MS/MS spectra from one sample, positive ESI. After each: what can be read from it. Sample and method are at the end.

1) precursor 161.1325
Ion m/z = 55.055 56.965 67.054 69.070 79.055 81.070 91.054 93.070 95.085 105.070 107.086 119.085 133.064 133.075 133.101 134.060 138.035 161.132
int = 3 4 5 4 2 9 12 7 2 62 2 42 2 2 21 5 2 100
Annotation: Main product ions: 133.101 C10H13+, 119.085 C9H11+, 105.070 C8H9+, 93.070 C7H9+, 91.054 C7H7+, 81.070 C6H9+. The ion is C12H17+. Observed at 2.9 min.

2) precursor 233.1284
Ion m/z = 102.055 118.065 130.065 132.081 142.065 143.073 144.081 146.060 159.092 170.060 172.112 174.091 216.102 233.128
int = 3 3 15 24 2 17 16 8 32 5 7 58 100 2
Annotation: Main product ions: 216.102 C13H14NO2+, 174.091 C11H12NO+. Level 2: Tryptophan ethyl ester | C13H16N2O2 | [M+H]+ | CCOC(=O)C(N)Cc1c[nH]c2ccccc12 Regioisomers cannot be ruled out by MS2. Compound class: Organic acids and derivatives > Carboxylic acids and derivatives. Observed at 3.0 min.

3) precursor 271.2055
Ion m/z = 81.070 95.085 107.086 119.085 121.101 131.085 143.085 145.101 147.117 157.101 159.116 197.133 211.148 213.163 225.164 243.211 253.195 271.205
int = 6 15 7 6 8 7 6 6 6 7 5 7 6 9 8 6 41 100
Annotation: Fragments: 253.195 C19H25+, 225.164 C17H21+, 213.163 C16H21+, 197.133 C15H17+, 131.085 C10H11+, 95.085 C7H11+. The ion is C19H27O+. Likely class: Steroids and steroid derivatives. Observed at 3.0 min.

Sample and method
Source given for the study: environmental samples
MS platform: Q Exactive
Method: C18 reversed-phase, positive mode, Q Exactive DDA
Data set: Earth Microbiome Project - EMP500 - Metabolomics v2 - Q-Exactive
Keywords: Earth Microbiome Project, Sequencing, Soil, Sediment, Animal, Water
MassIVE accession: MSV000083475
